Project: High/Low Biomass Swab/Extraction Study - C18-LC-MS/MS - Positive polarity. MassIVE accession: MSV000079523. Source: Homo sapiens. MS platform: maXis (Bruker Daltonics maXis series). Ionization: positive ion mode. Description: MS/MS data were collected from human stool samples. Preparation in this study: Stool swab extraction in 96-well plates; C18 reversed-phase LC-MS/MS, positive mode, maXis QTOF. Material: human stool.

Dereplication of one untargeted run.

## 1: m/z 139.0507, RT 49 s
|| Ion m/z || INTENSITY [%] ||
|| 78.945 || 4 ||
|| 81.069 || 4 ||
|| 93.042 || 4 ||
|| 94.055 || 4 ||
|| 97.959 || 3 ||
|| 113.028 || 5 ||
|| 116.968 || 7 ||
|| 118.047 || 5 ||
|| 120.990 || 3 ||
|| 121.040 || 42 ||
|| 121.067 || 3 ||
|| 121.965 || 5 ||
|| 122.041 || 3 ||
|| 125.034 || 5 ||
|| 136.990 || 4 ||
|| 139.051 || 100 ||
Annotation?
Peaks explained: 125.034 C5H5N2O2+, 121.040 C6H5N2O+. Ion C6H7N2O2+, likely [M+H]+ of C6H6N2O2; structure open. Estimated probability 0.92.
Candidates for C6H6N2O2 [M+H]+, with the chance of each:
- Urocanic acid, O=C(O)C=Cc1cnc[nH]1, p=24%
- 2-aminonicotinic acid, Nc1ncccc1C(=O)O, p=5%
- 1-(4-oxidopyrazin-4-ium-2-yl)ethanone, CC(=O)c1c[n+]([O-])ccn1, p=4%
- none of these, p=67%

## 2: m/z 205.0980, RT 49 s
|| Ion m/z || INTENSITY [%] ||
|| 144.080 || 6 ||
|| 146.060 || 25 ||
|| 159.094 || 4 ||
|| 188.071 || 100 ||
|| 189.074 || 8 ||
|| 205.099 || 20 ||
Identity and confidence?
Tryptophan, C11H12N2O2, [M+H]+, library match (level 2). SMILES NC(Cc1c[nH]c2ccccc12)C(=O)O The isomer O=C(O)CNCc1c[nH]c2ccccc12 fits about as well.

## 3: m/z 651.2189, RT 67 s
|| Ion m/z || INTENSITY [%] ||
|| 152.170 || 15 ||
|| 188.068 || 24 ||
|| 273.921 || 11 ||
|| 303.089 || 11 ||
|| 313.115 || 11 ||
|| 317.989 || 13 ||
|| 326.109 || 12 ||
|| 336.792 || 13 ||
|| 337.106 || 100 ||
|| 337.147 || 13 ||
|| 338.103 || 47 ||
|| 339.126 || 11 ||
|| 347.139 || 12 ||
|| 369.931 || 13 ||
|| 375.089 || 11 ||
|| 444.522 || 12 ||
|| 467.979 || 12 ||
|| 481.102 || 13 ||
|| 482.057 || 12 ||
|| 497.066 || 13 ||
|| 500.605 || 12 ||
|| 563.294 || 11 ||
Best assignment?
Not annotated.

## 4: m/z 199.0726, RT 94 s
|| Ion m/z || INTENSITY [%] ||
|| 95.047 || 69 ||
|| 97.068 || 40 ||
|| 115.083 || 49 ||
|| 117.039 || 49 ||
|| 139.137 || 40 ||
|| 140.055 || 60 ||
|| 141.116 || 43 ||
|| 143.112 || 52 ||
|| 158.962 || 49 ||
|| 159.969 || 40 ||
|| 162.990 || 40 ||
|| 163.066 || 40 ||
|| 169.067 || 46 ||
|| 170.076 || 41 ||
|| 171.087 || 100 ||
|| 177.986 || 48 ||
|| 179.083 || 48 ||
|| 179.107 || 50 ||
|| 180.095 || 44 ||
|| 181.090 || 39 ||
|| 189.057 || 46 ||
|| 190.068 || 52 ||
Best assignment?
No confident match or formula.

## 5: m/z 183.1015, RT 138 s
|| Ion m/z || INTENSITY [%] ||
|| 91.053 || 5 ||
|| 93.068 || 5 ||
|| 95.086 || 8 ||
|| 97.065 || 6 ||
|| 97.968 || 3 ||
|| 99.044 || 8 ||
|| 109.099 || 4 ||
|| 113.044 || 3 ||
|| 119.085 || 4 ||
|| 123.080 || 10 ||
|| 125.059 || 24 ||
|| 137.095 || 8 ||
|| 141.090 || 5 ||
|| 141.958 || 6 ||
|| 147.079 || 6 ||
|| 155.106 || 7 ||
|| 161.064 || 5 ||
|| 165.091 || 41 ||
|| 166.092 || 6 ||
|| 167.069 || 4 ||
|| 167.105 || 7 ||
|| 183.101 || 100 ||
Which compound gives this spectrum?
Peaks explained: 165.091 C10H13O2+, 125.059 C7H9O2+, 123.080 C8H11O+. Ion C10H15O3+, likely [M+H]+ of C10H14O3; structure open. Estimated probability 0.92.

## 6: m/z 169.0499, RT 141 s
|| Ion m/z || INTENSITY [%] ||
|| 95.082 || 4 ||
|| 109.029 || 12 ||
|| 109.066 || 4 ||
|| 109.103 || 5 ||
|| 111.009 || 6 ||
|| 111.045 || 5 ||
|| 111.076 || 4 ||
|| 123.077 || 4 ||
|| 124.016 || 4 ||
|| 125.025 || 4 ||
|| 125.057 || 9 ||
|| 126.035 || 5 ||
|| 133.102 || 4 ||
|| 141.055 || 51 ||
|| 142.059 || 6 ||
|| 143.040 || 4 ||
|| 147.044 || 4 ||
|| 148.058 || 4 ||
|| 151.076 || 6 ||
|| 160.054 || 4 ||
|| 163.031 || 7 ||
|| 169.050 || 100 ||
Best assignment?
Peaks explained: 141.055 C7H9O3+, 111.045 C6H7O2+, 111.009 C5H3O3+, 109.029 C6H5O2+. The ion is C8H9O4+. Estimated probability 0.91.

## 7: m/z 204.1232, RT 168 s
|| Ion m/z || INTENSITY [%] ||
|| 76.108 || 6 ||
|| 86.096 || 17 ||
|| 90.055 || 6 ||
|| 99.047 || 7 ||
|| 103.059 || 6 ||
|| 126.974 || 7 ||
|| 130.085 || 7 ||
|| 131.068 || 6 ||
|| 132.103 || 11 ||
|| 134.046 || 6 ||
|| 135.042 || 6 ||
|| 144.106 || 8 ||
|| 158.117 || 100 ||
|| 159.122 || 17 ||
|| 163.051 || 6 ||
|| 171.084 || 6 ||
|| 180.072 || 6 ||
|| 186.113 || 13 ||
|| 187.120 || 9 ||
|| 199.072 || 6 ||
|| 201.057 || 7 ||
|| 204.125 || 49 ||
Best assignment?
The ion is C9H18NO4+. Likely class: Carboxylic acids and derivatives. Estimated probability 0.99.

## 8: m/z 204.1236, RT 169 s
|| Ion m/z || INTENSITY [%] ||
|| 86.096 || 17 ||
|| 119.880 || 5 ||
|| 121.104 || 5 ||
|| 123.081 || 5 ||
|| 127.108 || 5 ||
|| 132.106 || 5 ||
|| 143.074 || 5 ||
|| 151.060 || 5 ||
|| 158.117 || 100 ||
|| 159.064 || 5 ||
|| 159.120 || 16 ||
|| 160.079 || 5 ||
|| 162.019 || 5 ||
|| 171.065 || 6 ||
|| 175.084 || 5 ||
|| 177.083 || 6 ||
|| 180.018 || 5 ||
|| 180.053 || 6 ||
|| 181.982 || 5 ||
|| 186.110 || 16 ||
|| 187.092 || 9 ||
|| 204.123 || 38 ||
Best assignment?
The ion is C9H18NO4+. Likely class: Carboxylic acids and derivatives. Estimated probability 0.99.

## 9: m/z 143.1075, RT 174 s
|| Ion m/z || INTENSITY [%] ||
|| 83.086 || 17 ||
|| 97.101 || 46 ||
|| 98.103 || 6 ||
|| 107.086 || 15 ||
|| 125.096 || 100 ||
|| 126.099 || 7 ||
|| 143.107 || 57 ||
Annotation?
The ion is C8H15O2+. Likely class: Lactones. Estimated probability 1.00.

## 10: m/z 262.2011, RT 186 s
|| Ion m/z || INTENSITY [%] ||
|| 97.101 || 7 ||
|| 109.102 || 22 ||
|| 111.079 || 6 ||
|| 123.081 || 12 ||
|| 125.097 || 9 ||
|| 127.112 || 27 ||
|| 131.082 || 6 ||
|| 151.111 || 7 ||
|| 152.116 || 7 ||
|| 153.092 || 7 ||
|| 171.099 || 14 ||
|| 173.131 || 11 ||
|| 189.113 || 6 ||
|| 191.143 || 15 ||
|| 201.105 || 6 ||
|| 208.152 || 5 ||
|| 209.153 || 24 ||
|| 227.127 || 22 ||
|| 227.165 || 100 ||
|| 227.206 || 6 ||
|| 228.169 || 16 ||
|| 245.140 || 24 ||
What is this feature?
Ion C13H28NO4+, likely [M+NH4]+ of C13H24O4; structure open. Estimated probability 0.94.

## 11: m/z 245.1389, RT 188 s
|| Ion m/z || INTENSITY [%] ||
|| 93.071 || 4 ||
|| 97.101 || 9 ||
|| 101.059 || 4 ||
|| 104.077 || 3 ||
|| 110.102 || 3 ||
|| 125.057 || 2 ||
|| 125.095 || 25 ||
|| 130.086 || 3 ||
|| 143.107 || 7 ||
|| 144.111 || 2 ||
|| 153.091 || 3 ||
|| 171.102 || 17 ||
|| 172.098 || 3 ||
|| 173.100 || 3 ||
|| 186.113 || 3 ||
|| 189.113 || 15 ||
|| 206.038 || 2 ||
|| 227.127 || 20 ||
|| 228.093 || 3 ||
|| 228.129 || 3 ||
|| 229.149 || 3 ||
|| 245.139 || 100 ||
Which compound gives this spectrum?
The ion is C12H21O5+. Estimated probability 0.94.

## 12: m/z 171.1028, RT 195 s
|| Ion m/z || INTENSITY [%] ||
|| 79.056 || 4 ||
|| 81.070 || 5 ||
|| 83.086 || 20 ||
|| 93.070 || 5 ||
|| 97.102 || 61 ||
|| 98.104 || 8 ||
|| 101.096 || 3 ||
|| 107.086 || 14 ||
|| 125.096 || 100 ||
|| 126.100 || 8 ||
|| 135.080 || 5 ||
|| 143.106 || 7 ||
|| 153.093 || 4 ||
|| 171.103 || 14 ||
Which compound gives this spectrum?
Main product ions: 125.096 C8H13O+, 107.086 C8H11+, 97.102 C7H13+, 83.086 C6H11+. The ion is C9H15O3+. Estimated probability 0.98.

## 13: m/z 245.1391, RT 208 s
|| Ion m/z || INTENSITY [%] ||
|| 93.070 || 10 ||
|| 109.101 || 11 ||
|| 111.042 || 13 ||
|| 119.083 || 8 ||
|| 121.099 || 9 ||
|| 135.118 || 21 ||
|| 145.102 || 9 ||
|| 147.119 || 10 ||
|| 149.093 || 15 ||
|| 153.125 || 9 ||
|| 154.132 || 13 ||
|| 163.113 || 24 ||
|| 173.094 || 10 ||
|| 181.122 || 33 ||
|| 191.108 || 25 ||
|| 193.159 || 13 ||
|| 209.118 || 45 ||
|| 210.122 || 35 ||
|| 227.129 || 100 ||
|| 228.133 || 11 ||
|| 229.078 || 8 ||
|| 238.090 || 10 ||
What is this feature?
The ion is C12H21O5+. Estimated probability 0.92.

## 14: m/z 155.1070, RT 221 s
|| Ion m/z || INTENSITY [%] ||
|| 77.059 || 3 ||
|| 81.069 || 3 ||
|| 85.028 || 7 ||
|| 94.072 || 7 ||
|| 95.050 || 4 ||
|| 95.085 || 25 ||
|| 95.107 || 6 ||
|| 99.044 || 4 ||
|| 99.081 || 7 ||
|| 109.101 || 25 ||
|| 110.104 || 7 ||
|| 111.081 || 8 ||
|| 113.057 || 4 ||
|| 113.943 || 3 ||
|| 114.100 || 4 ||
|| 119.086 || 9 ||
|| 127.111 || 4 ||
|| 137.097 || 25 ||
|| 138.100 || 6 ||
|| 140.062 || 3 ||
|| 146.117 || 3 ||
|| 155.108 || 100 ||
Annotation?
The ion is C9H15O2+. Estimated probability 1.00.

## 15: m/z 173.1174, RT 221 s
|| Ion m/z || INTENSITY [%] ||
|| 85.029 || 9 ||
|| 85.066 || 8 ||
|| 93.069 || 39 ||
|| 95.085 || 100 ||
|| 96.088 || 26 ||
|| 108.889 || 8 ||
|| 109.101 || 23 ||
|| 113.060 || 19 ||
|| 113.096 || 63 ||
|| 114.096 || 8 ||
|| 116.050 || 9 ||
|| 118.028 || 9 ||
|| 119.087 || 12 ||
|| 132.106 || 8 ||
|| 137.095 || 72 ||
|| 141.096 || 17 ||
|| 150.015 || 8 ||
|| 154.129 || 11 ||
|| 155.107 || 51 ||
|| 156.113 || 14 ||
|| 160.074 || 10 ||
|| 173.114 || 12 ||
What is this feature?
The ion is C9H17O3+. Estimated probability 1.00.

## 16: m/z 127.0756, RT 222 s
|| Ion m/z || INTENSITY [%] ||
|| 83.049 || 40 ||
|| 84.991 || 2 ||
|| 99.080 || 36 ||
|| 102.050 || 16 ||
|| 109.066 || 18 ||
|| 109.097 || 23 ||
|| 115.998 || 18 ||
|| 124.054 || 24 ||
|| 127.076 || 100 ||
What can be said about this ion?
The ion is C7H11O2+. Estimated probability 0.93.

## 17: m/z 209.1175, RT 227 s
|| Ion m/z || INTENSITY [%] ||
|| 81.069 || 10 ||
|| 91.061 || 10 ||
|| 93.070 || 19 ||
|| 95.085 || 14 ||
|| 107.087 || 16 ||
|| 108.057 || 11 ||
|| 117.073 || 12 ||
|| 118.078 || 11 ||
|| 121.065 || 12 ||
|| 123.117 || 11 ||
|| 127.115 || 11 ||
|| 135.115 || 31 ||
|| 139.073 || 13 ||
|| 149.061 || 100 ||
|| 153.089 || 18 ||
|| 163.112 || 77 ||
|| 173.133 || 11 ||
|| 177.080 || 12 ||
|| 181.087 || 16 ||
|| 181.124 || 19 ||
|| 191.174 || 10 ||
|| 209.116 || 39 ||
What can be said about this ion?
The ion is C12H17O3+. Estimated probability 0.98.

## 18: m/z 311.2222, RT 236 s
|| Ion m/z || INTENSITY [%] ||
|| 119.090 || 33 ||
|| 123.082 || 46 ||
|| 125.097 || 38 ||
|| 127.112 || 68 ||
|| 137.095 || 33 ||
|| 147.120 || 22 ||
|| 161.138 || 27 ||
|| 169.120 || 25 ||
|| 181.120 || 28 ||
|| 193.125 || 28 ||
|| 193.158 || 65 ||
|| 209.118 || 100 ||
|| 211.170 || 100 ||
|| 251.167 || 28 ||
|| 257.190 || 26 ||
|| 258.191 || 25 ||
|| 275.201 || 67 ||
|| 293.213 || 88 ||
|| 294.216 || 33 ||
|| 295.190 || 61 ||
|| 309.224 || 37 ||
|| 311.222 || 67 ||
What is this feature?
Ion formula probably C18H31O4+. Estimated probability 0.87.

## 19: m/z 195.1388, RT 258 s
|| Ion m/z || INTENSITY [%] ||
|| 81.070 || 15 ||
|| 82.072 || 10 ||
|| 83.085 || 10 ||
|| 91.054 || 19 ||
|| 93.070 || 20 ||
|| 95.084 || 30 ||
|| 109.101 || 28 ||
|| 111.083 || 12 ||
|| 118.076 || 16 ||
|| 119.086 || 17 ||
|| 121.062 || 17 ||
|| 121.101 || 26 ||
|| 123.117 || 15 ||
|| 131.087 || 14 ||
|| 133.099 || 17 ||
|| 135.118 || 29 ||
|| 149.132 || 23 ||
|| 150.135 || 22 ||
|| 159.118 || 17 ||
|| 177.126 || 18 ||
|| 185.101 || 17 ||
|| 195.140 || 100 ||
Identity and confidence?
Fragment formulas: 135.118 C10H15+, 109.101 C8H13+, 95.084 C7H11+. The ion is C12H19O2+. Estimated probability 1.00.

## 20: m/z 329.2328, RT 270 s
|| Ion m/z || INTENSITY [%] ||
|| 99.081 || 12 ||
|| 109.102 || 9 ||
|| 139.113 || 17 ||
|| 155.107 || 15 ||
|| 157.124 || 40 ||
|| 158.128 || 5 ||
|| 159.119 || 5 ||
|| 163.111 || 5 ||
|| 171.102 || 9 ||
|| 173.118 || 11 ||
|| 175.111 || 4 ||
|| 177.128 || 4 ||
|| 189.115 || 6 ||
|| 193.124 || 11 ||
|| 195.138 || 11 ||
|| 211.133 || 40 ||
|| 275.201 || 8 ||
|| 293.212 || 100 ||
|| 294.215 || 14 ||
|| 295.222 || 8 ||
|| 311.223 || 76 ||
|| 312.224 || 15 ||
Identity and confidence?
The ion is C18H33O5+. Estimated probability 1.00.

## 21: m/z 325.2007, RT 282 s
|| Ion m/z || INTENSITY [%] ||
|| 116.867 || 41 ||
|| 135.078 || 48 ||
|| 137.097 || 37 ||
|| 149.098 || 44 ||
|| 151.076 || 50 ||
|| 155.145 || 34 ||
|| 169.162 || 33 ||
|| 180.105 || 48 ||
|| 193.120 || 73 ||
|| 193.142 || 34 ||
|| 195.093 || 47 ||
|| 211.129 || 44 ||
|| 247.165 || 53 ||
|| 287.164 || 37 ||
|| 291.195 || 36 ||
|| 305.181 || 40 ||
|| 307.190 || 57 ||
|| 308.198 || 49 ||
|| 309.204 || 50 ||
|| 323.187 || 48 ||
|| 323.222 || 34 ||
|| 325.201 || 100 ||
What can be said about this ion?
Unknown.

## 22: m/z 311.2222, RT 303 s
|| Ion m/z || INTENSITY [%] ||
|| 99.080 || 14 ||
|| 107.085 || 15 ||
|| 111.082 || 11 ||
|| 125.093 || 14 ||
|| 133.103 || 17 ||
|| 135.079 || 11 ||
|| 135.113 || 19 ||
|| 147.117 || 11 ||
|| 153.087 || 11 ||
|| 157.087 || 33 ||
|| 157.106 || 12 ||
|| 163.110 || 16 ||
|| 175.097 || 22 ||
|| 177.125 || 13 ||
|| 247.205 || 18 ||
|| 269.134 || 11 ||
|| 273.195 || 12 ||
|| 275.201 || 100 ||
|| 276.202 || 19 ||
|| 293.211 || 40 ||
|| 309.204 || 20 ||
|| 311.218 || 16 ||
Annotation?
Assigned ions: 293.211 C18H29O3+, 275.201 C18H27O2+, 247.205 C17H27O+, 175.097 C8H15O4+, 157.087 C8H13O3+, 133.103 C10H13+. The ion is C18H31O4+. Estimated probability 0.98.

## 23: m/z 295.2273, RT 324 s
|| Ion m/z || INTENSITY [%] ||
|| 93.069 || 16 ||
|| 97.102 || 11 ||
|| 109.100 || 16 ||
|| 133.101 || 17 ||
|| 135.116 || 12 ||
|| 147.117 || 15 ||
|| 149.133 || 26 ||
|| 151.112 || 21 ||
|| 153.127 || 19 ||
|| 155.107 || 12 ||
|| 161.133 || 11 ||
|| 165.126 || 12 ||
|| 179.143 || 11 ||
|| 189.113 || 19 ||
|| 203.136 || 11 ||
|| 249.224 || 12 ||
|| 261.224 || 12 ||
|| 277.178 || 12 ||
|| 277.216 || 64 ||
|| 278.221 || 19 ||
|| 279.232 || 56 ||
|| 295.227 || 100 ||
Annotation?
Fragments: 277.216 C18H29O2+, 151.112 C10H15O+, 149.133 C11H17+. The ion is C18H31O3+. Estimated probability 1.00.

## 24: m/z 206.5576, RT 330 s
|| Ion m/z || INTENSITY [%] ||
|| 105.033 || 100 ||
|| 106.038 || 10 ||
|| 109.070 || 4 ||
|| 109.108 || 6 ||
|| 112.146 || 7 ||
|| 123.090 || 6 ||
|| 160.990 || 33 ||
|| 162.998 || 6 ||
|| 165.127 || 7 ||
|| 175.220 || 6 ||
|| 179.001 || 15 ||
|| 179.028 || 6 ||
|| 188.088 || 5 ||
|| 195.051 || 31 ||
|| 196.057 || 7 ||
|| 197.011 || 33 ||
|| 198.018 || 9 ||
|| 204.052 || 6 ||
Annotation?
No annotation.

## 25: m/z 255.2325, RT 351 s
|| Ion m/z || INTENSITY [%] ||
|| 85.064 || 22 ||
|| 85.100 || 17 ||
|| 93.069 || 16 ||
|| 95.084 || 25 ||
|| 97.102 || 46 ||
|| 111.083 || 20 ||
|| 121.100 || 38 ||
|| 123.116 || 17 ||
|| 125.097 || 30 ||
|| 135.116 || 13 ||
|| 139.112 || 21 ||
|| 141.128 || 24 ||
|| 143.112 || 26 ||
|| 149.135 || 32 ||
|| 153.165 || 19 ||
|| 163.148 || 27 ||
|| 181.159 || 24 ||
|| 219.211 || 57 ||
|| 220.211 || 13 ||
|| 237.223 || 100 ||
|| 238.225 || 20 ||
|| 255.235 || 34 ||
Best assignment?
The ion is C16H31O2+. Estimated probability 1.00.
